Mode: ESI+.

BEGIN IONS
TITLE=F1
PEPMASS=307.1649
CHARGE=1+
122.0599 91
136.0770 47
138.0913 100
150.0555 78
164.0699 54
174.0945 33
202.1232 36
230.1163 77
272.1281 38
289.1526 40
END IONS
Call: Composition C16H23N2O4+; not identified further. tR 4.8 min.
Peak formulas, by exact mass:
  122.0599 C7H8NO+
  138.0913 C8H12NO+
  150.0555 C8H8NO2+
  164.0699 C9H10NO2+
  202.1232 C13H16NO+
  272.1281 C16H18NO3+ (loss of H2O + NH3)

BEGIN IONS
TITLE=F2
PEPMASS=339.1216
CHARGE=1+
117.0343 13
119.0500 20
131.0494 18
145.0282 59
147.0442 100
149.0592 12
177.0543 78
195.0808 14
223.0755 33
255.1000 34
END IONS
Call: Demethoxycurcumin, C20H18O5, [M+H]+, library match (level 2). SMILES COc1cc(C=CC(=O)CC(=O)C=Cc2ccc(O)cc2)ccc1O Isomers are not excluded. Class: Phenylpropanoids and polyketides / Diarylheptanoids. tR 7.8 min.
Peak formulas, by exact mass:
  117.0343 C8H5O+
  119.0500 C8H7O+ (*C=Cc1ccc(O)cc1)
  131.0494 C9H7O+
  145.0282 C9H5O2+
  147.0442 C9H7O2+ coumaroyl acylium
  149.0592 C9H9O2+
  177.0543 C10H9O3+ feruloyl acylium
  195.0808 C14H11O+
  223.0755 C15H11O2+

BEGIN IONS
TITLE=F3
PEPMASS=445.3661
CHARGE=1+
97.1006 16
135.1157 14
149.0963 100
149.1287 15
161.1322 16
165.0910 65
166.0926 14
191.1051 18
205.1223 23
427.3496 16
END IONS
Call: Composition C29H49O3+; not identified further. Class: Prenol lipids. tR 12.2 min.
Peak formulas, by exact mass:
  97.1006 C7H13+
  149.0963 C10H13O+
  161.1322 C12H17+
  165.0910 C10H13O2+
  205.1223 C13H17O2+

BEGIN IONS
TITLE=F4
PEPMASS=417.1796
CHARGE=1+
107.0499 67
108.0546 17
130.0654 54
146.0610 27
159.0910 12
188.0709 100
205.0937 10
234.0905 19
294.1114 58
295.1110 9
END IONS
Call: Ion C25H25N2O4+, likely [M+H]+ of C25H24N2O4; structure open. tR 5.0 min.
Peak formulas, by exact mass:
  107.0499 C7H7O+
  130.0654 C9H8N+
  159.0910 C10H11N2+
  188.0709 C11H10NO2+
  234.0905 C16H12NO+
  294.1114 C18H16NO3+
  295.1110 C22H15O+

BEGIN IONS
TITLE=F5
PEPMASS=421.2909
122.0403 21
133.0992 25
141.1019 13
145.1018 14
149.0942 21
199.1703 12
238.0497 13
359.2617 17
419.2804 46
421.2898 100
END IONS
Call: Not annotated. tR 9.2 min.

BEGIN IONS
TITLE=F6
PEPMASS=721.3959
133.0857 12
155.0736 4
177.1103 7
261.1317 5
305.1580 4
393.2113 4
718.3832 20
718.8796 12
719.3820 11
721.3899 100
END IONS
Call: Not annotated. tR 5.1 min.

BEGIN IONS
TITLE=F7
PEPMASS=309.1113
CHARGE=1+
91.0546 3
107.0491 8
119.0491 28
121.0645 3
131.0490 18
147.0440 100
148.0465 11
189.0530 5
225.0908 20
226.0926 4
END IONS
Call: Putatively Bisdemethoxycurcumin (C19H16O4, [M+H]+): C(C(=O)C=Cc1ccc(O)cc1)C(=O)C=Cc1ccc(O)cc1 The isomer 5-hydroxy-1,7-bis(4-hydroxyphenyl)hepta-1,4,6-trien-3-one (O=C(C=Cc1ccc(O)cc1)C=C(O)C=Cc1ccc(O)cc1) fits about as well. Belongs to Diarylheptanoids. tR 7.7 min.
Peak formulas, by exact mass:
  91.0546 C7H7+
  107.0491 C7H7O+
  119.0491 C8H7O+
  121.0645 C8H9O+
  131.0490 C9H7O+
  147.0440 C9H7O2+
  225.0908 C15H13O2+ (loss of C4H4O2)

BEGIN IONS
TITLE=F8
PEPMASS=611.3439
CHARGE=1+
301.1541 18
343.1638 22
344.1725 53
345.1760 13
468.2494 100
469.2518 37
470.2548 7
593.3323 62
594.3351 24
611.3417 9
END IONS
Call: Ion C33H47N4O7+, likely [M+H]+ of C33H46N4O7; structure open. Class: Tetrapyrroles and derivatives. tR 5.1 min.
Chance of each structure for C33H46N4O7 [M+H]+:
  CCC1C(C=C2NC(Cc3[nH]c(CC4NC(=O)C(C(C)O)=C4C)c(C)c3CCC(=O)O)=C(CCC(=O)O)C2C)NC(=O)C1C, p=6%
  CC=C1C(O)NC(Cc2[nH]c(C=c3[nH]c(=C(O)C4NC(=O)C(C)C4CC)c(C)c3CCC(=O)O)c(CCC(=O)O)c2C)C1C, p=6%
  not listed, p=88%
Peak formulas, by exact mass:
  301.1541 C17H21N2O3+
  344.1725 C19H24N2O4+•
  468.2494 C26H34N3O5+
  593.3323 C33H45N4O6+ (loss of H2O)
  611.3417 C33H47N4O7+ (precursor)

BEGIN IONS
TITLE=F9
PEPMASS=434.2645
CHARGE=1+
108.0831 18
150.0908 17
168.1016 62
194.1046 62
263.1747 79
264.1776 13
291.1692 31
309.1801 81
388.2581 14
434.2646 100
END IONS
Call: Composition C23H36N3O5+; not identified further. tR 5.0 min.
Peak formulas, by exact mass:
  150.0908 C9H12NO+
  168.1016 C9H14NO2+
  194.1046 C10H14N2O2+•
  263.1747 C15H23N2O2+
  309.1801 C16H25N2O4+
  388.2581 C22H34N3O3+ (loss of CH2O2)
  434.2646 C23H36N3O5+ (precursor)

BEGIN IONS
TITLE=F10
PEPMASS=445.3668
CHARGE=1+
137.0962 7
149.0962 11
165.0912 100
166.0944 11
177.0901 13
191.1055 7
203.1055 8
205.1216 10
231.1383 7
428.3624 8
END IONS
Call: Composition C29H49O3+; not identified further. Class: Prenol lipids. tR 13.2 min.
Chance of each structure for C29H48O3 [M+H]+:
  Cc1c(C)c2c(c(C)c1O)CC(=O)C(C)(CCCC(C)CCCC(C)CCCC(C)C)O2, p=7%
  Cc1c(C)c2c(c(C)c1O)CCC(C)(CCCC(C)CCCC(C)CCCC(C)C=O)O2 (in silico), p=5%
  not listed, p=88%
Peak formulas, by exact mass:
  137.0962 C9H13O+
  149.0962 C10H13O+
  165.0912 C10H13O2+
  177.0901 C11H13O2+
  205.1216 C13H17O2+
  231.1383 C15H19O2+

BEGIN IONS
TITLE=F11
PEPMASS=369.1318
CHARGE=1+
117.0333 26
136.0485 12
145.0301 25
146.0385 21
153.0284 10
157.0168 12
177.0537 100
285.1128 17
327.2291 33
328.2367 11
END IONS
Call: Ion C21H21O6+, likely [M+H]+ of C21H20O6; structure open. tR 11.1 min.
Chance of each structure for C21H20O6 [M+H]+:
  curcumin, COc1cc(C=CC(=O)CC(=O)C=Cc2ccc(O)c(OC)c2)ccc1O, p=18%
  COc1ccc(C=CC(=O)CC(=O)C=Cc2cccc(O)c2OC)cc1O, p=4%
  1,7-bis(3-hydroxy-4-methoxyphenyl)hepta-1,6-diene-3,5-dione, COc1ccc(C=CC(=O)CC(=O)C=Cc2ccc(OC)c(O)c2)cc1O, p=3%
  not listed, p=75%
Peak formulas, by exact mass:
  117.0333 C8H5O+
  177.0537 C10H9O3+
  285.1128 C17H17O4+ (loss of C4H4O2)

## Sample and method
Source: Homo sapiens
Mass spectrometer: maXis
Study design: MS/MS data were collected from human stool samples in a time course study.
Run details: method: maXis instrument, MS/MS; material: stool
Project: Human Stool Study from Human Stool
Tags: Human, Time Course, Stool
